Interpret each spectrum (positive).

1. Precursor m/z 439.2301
81.069:3 <C6H9+>
93.070:1
95.085:2 <C7H11+>
107.083:2
121.101:2 <C9H13+>
135.115:2
177.164:3 <C13H21+>
199.168:2 <C12H23O2+>
216.059:2
237.185:2
259.167:2 <C15H24NaO2+>
268.264:4
299.258:45 <C18H35O3+>
300.262:8
319.190:4 <C19H27O4+>
377.232:2
379.209:21 <C19H32NaO6+>
380.214:4
422.265:2
437.263:19
439.231:100 <precursor>
Call: C21H36NaO8+; most likely C21H36O8 as [M+Na]+. No structure assigned. (p = 0.93). RT = 4.0 min

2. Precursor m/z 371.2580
105.069:7
107.086:9 <C8H11+>
109.103:6
119.084:9
121.102:8
128.061:6
130.077:6
131.086:8 <C10H11+>
133.100:23 <C10H13+>
143.085:9 <C11H11+>
145.101:40 <C11H13+>
146.105:6
147.116:65 <C11H15+>
155.086:5 <C12H11+>
157.101:8 <C12H13+>
159.114:13
161.131:12
165.127:7 <C11H17O+>
167.085:6 <C13H11+>
169.102:9
171.116:11 <C13H15+>
182.107:5
185.134:9
195.115:5
197.131:16 <C15H17+>
199.148:24 <C15H19+>
211.147:12 <C16H19+>
213.165:13
225.163:6 <C17H21+>
307.243:16
325.252:100 <C23H33O+>
326.254:24
335.240:11
353.248:34 <C24H33O2+>
354.249:9
371.258:75 <precursor>
Call: Ion formula C24H35O3+; adduct and structure open. Likely class: Steroids and steroid derivatives. (p = 1.00). RT = 3.7 min

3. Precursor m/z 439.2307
79.053:4 <C6H7+>
81.070:3
85.102:5 <C6H13+>
93.069:3 <C7H9+>
95.086:3
107.086:4 <C8H11+>
109.103:3
121.101:4 <C9H13+>
133.087:3
135.118:3
177.162:4
199.169:13 <C12H23O2+>
200.172:5
268.268:4
297.206:2
299.258:70 <C18H35O3+>
300.264:12
319.188:11 <C17H28NaO4+>
377.230:5 <C20H34NaO5+>
379.209:20 <C19H32NaO6+>
380.217:4
422.267:3
437.191:3
437.252:18
439.230:100 <precursor>
Call: C21H36NaO8+; most likely C21H36O8 as [M+Na]+. No structure assigned. (p = 0.96). RT = 4.0 min

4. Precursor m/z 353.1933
81.071:4 <C6H9+>
85.100:3 <C6H13+>
89.059:5 <C4H9O2+>
95.085:10 <C7H11+>
109.101:5 <C8H13+>
119.081:1
128.074:2
129.053:1
133.085:12 <C6H13O3+>
134.091:2
135.118:2
141.161:2
151.093:2
151.148:4 <C11H19+>
152.096:2
152.150:2
175.154:1
195.122:41 <C8H19O5+>
196.127:3
211.168:2
271.190:3 <C15H27O4+>
273.245:2
291.189:1
293.171:22 <C15H26NaO4+>
294.184:2
310.272:2
335.278:8
336.284:3
351.204:4
353.193:100 <precursor>
Call: C17H30NaO6+; most likely C17H30O6 as [M+Na]+. No structure assigned. (p = 0.95). RT = 4.2 min.
Candidates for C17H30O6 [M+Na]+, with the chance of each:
0.05 CCCCCCCCC(OC(C)=O)C(COC(C)=O)OC(C)=O (in silico)
0.05 2,2-bis(acetyloxymethyl)nonyl acetate, CCCCCCCC(COC(C)=O)(COC(C)=O)COC(C)=O
0.90 something else

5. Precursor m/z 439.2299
79.054:2 <C6H7+>
81.071:2 <C6H9+>
83.087:1
87.044:1 <C4H7O2+>
89.061:2 <C4H9O2+>
93.069:4 <C7H9+>
95.087:1
99.116:1
103.037:3
107.085:6 <C8H11+>
109.100:1 <C8H13+>
113.097:1
121.100:7
133.087:1
135.117:4 <C10H15+>
149.133:2 <C11H17+>
177.163:14 <C13H21+>
178.171:2
203.177:1
229.218:1
257.178:1
283.171:2
297.168:1 <C14H26NaO5+>
319.191:4
357.225:1
377.228:2 <C20H34NaO5+>
379.208:22 <C19H32NaO6+>
380.208:4
381.219:1
423.334:1
433.191:1
436.324:2
437.193:1
437.251:14
437.324:2
439.230:100 <precursor>
Call: C21H36NaO8+; most likely C21H36O8 as [M+Na]+. No structure assigned. Likely class: Carboxylic acids and derivatives. (p = 0.95). RT = 4.2 min

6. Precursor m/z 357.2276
79.054:28 <C6H7+>
81.070:38 <C6H9+>
82.076:10
83.047:14
83.081:12
85.065:11 <C5H9O+>
86.098:9
91.055:11 <C7H7+>
93.068:48
95.085:70 <C7H11+>
97.098:10
98.071:10
99.080:11 <C6H11O+>
107.086:35 <C8H11+>
109.097:15
121.101:75 <C9H13+>
122.111:12
123.117:12 <C9H15+>
127.074:8 <C7H11O2+>
135.119:33
147.114:11
149.129:19
151.148:7 <C11H19+>
163.147:9
171.119:10
177.163:100 <C13H21+>
178.168:26
193.163:8
200.986:8
201.157:7
217.196:17
237.179:13
240.162:9
303.238:14
321.227:9
355.246:10
Call: C19H33O6+; most likely C19H32O6 as [M+H]+. No structure assigned. (p = 0.94). RT = 4.0 min

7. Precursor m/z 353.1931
81.067:3
83.048:1 <C5H7O+>
83.083:1
89.061:1
91.055:1 <C7H7+>
95.085:13 <C7H11+>
96.089:2
109.102:1
147.114:1
149.137:1
151.147:6 <C11H19+>
169.162:2
177.158:1
195.135:1 <C10H20NaO2+>
199.168:1 <C12H23O2+>
201.175:2
203.057:1
207.058:1
208.132:1
211.160:1
215.813:1
227.146:1
233.153:4 <C15H21O2+>
241.172:1
251.191:1
266.894:1
272.135:1
279.104:1
291.194:3
293.171:26 <C15H26NaO4+>
294.176:3
295.147:1
311.178:1
345.007:1
351.217:9
353.194:100 <precursor>
Call: C17H30NaO6+; most likely C17H30O6 as [M+Na]+. No structure assigned. (p = 0.95). RT = 3.9 min.
Candidates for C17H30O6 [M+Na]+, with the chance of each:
0.11 (3,7-diacetyloxy-2,8-dimethylnonan-5-yl) acetate, CC(=O)OC(CC(OC(C)=O)C(C)C)CC(OC(C)=O)C(C)C
0.11 2,2-bis(acetyloxymethyl)nonyl acetate, CCCCCCCC(COC(C)=O)(COC(C)=O)COC(C)=O
0.78 something else

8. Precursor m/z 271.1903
81.070:9 <C6H9+>
82.079:6
85.064:4 <C5H9O+>
90.053:5
91.051:4
93.069:8
95.086:100 <C7H11+>
96.089:6
98.103:3
109.101:27 <C8H13+>
121.049:3
123.101:6
151.147:73 <C11H19+>
152.151:8
161.062:4
172.079:5
173.084:5
179.084:6
183.101:3
185.120:6
198.086:3
211.161:3
229.216:5
254.251:36
269.197:5
Call: C15H27O4+; most likely C15H26O4 as [M+H]+. No structure assigned. (p = 0.91). RT = 4.2 min

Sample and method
Species: Homo sapiens
Instrument: maXis
This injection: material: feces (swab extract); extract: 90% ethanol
Title: AMG 500 09202016
Tags: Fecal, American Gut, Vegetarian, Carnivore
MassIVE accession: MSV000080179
